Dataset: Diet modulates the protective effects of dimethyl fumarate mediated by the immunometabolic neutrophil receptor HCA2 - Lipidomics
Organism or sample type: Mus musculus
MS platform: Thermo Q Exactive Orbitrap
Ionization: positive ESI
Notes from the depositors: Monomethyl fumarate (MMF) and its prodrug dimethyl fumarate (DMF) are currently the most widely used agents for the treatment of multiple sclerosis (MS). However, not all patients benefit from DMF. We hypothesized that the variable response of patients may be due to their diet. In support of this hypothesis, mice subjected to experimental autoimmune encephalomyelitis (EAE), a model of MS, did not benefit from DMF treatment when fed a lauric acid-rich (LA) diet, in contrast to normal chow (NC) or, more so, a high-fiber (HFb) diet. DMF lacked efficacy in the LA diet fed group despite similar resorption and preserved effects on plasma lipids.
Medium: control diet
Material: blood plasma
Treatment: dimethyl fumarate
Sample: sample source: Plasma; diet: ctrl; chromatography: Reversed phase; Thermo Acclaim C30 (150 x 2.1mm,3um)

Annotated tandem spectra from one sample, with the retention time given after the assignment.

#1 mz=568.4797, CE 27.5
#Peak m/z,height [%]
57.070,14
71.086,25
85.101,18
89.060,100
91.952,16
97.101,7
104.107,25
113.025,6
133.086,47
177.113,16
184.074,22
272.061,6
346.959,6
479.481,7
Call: Composition C30H66NO8+; not identified further. Likely class: Organooxygen compounds. (p = 1.00). It comes off at 4.8 min.
Peaks: 184.074 C9H12O4+• | 97.101 C7H13+ | 85.101 C6H13+ | 71.086 C5H11+ | 57.070 C4H9+

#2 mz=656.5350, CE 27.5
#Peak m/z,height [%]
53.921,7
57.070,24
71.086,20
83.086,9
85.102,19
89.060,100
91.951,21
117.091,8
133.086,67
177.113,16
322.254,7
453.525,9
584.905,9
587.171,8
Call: Ion C34H74NO10+, likely [M+NH4]+ of C34H70O10; structure open. Likely class: Organooxygen compounds. (p = 0.94). It comes off at 4.7 min.
Ranked candidates for C34H70O10 [M+NH4]+: CCCCCCCCCCCCCCCCOCCOCCOCCOCCOCCOCCOCCOCCOCCO: 0.51 | something else: 0.49
Peaks: 322.254 C23H32N+ | 117.091 C6H13O2+ | 85.102 C6H13+ | 83.086 C6H11+ | 71.086 C5H11+ | 57.070 C4H9+

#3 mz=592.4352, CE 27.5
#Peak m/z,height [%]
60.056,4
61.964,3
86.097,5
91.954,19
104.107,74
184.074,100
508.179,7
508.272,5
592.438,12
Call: Lipid: LPC 23:1 (C31H62NO7P, [M+H]+). It comes off at 5.3 min.
Peaks: 592.438 C31H63NO7P+ (precursor) | 184.074 C5H15NO4P+ | 104.107 C5H14NO+ | 86.097 C5H12N+

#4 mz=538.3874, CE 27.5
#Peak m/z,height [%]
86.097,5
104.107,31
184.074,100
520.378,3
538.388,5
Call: Fragments are those of a lysophosphatidylcholine. Mass fits LPC 19:0, C27H56NO7P, as [M+H]+. It comes off at 4.3 min.
Peaks: 538.388 C27H57NO7P+ (precursor) | 184.074 C5H15NO4P+ | 104.107 C5H14NO+ | 86.097 C5H12N+

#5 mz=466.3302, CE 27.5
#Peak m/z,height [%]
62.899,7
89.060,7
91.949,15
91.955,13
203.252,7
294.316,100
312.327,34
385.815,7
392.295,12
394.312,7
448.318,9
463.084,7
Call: Ion C23H49NO6P+, likely [M+H]+ of C23H48NO6P; structure open. Likely class: Glycerophospholipids. (p = 0.93). It comes off at 4.5 min.
Peaks: 448.318 C23H47NO5P+ loss of H2O | 394.312 C20H45NO4P+ loss of C3H4O2 | 392.295 C20H43NO4P+ loss of C3H6O2 | 312.327 C20H42NO+ | 294.316 C20H40N+

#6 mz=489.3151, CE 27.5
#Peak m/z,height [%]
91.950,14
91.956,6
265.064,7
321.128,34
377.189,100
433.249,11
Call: Ion C29H46O4P+, likely [M+H]+ of C29H45O4P; structure open. (p = 0.91). It comes off at 4.5 min.
Ranked candidates for C29H45O4P [M+H]+: bis(2,4-ditert-butylphenyl) methyl phosphate, COP(=O)(Oc1ccc(C(C)(C)C)cc1C(C)(C)C)Oc1ccc(C(C)(C)C)cc1C(C)(C)C: 0.37 | something else: 0.63
Peaks: 433.249 C25H38O4P+ loss of C4H8 | 377.189 C21H30O4P+ | 321.128 C17H22O4P+

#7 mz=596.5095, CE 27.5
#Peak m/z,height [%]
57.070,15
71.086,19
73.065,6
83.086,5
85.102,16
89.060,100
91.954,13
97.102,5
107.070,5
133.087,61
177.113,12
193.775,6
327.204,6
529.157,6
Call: Ion C32H70NO8+, likely [M+NH4]+ of C32H66O8; structure open. Likely class: Organooxygen compounds. (p = 0.95). It comes off at 5.8 min.
Ranked candidates for C32H66O8 [M+NH4]+: CCCCCCCCCCCCCCCCCCOCCOCCOCCOCCOCCOCCOCCO: 0.51 | something else: 0.49
Peaks: 327.204 C14H31O8+ | 107.070 C4H11O3+ | 97.102 C7H13+ | 85.102 C6H13+ | 83.086 C6H11+ | 73.065 C4H9O+ | 71.086 C5H11+ | 57.070 C4H9+

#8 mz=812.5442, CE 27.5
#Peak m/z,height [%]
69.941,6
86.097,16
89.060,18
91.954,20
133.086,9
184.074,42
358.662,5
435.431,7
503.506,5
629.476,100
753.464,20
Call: Composition C42H80NNaO10P+; not identified further. Likely class: Glycerophospholipids. Another ion of the same compound would help confirm this. (p = 0.90). It comes off at 4.8 min.
Peaks: 86.097 C5H12N+

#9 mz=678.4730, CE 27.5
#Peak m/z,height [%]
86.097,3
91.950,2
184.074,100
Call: Composition C35H69NO9P+; not identified further. Likely class: Glycerophospholipids. (p = 0.97). It comes off at 4.5 min.
Peaks: 184.074 C5H15NO4P+

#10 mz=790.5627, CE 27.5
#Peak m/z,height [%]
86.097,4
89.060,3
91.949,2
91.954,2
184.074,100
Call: Composition C42H81NO10P+; not identified further. Likely class: Glycerophospholipids. (p = 0.99). It comes off at 4.7 min.
Peaks: 184.074 C5H15NO4P+ | 86.097 C5H12N+

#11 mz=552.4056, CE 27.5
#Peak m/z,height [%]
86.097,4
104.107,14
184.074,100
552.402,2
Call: Level 3: LPC 20:0 | C28H58NO7P | [M+H]+. It comes off at 4.7 min.
Peaks: 552.402 C28H59NO7P+ (precursor) | 184.074 C5H15NO4P+ | 104.107 C5H14NO+

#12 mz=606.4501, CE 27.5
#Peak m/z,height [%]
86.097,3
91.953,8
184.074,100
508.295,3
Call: Ion C32H65NO7P+, likely [M+H]+ of C32H64NO7P; structure open. Likely class: Glycerophospholipids. (p = 0.96). It comes off at 5.6 min.
Peaks: 184.074 C5H15NO4P+

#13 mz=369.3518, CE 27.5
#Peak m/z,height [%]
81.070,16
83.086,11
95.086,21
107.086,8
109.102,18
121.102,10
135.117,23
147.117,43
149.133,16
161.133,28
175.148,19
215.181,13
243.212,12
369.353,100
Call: Composition C27H45+; not identified further. Likely class: Steroids and steroid derivatives. (p = 1.00). It comes off at 5.0 min.
Peaks: 369.353 C27H45+ (precursor) | 243.212 C18H27+ | 215.181 C16H23+ | 175.148 C13H19+ | 161.133 C12H17+ | 149.133 C11H17+ | 147.117 C11H15+ | 135.117 C10H15+ | 121.102 C9H13+ | 109.102 C8H13+ | 107.086 C8H11+ | 95.086 C7H11+ | 83.086 C6H11+ | 81.070 C6H9+

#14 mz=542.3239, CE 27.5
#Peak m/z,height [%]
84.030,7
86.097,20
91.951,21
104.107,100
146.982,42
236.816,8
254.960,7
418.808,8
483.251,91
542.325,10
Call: Ion C26H50NNaO7P+, likely [M+Na]+ of C26H50NO7P; structure open. Likely class: Glycerophospholipids. (p = 0.97). It comes off at 4.8 min.
Peaks: 542.325 C26H50NNaO7P+ (precursor) | 483.251 C23H41NaO7P+ loss of C3H9N | 146.982 C2H5NaO4P+ | 104.107 C5H14NO+ | 86.097 C5H12N+

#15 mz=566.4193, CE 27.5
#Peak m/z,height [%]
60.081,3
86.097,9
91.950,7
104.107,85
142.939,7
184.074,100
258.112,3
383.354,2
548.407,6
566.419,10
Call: lysophosphatidylcholine; LPC 21:0; C29H60NO7P; [M+H]+. The spectrum gives chain length, not branching or attachment site. It comes off at 5.3 min.
Peaks: 566.419 C29H61NO7P+ (precursor) | 548.407 C29H59NO6P+ loss of H2O | 184.074 C5H15NO4P+ | 104.107 C5H14NO+ | 86.097 C5H12N+

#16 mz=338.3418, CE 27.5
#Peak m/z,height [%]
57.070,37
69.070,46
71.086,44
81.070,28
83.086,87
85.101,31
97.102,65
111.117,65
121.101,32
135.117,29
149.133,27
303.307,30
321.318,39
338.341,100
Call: Level 3: C22H43NO | [M+H]+ | FA 22:1 amide or isomer. The chain is known only by its carbons and double bonds. (fatty acid amide). It comes off at 4.3 min.
Peaks: 338.341 C22H44NO+ (precursor) | 321.318 C22H41O+ loss of NH3 | 303.307 C22H39+ loss of H2O + NH3 | 149.133 C11H17+ | 135.117 C10H15+ | 121.101 C9H13+ | 111.117 C8H15+ | 97.102 C7H13+ | 83.086 C6H11+ | 81.070 C6H9+ | 71.086 C5H11+ | 69.070 C5H9+ | 57.070 C4H9+

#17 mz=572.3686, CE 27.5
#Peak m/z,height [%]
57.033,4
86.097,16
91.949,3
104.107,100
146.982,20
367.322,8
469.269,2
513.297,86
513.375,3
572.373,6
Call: Ion C28H56NNaO7P+, likely [M+Na]+ of C28H56NO7P; structure open. Likely class: Glycerophospholipids. (p = 0.98). It comes off at 4.2 min.
Peaks: 572.373 C28H56NNaO7P+ (precursor) | 513.297 C25H47NaO7P+ loss of C3H9N | 367.322 C23H43O3+ | 146.982 C2H5NaO4P+ | 104.107 C5H14NO+ | 86.097 C5H12N+ | 57.033 C3H5O+

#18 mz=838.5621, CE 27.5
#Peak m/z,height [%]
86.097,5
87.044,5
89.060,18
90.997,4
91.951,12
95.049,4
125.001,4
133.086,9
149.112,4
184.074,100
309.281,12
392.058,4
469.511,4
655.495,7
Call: Composition C46H81NO10P+; not identified further. Likely class: Glycerophospholipids. (p = 0.95). It comes off at 4.8 min.
Peaks: 309.281 C20H37O2+ | 184.074 C5H15NO4P+ | 87.044 C4H7O2+ | 86.097 C5H12N+

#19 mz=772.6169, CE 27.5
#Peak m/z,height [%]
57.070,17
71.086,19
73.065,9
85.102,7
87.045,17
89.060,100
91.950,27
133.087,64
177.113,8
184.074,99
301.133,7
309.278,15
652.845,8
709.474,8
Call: Lipid: PC O-36:2 (C44H86NO7P, [M+H]+). Only the total of carbons and double bonds is known. It comes off at 5.5 min.
Peaks: 309.278 C20H37O2+ | 184.074 C5H15NO4P+ | 87.045 C4H7O2+ | 85.102 C6H13+ | 73.065 C4H9O+ | 71.086 C5H11+ | 57.070 C4H9+

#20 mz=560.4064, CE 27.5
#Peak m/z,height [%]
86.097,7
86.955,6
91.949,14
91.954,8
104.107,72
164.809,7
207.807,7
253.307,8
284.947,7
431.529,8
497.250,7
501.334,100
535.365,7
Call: Ion C28H60NNaO6P+, likely [M+Na]+ of C28H60NO6P; structure open. Another ion of the same compound would help confirm this. (p = 0.91). It comes off at 5.5 min.
Peaks: 501.334 C25H51NaO6P+ loss of C3H9N | 104.107 C5H14NO+ | 86.097 C5H12N+

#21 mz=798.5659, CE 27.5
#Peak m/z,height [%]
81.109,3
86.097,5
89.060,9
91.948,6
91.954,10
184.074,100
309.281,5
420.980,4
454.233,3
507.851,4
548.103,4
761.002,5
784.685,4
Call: Lipid PC 36:4;O (C44H80NO9P, [M+H]+); chains and positions are not fixed. (p = 0.93). It comes off at 5.6 min.
Peaks: 309.281 C20H37O2+ | 184.074 C5H15NO4P+ | 86.097 C5H12N+

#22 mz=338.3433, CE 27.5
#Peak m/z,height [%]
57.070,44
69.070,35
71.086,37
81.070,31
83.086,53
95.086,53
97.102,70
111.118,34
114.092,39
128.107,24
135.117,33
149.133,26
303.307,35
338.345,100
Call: Composition C22H44NO+; not identified further. (p = 1.00). It comes off at 4.7 min.
Peaks: 338.345 C22H44NO+ (precursor) | 303.307 C22H39+ loss of H2O + NH3 | 149.133 C11H17+ | 135.117 C10H15+ | 128.107 C7H14NO+ | 114.092 C6H12NO+ | 111.118 C8H15+ | 97.102 C7H13+ | 95.086 C7H11+ | 83.086 C6H11+ | 81.070 C6H9+ | 71.086 C5H11+ | 69.070 C5H9+ | 57.070 C4H9+

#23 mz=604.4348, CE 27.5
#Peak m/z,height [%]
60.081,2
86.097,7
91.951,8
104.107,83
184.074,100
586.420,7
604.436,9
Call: Lipid: LPC 24:2 (C32H62NO7P, [M+H]+). The chain is known only by its carbons and double bonds. It comes off at 5.0 min.
Peaks: 604.436 C32H63NO7P+ (precursor) | 184.074 C5H15NO4P+ | 104.107 C5H14NO+ | 86.097 C5H12N+

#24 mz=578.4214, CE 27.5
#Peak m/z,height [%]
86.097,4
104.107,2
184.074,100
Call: Lipid: LPC 22:1 (C30H60NO7P, [M+H]+). Double-bond position and branching are not determined. It comes off at 4.7 min.
Peaks: 184.074 C5H15NO4P+ | 86.097 C5H12N+
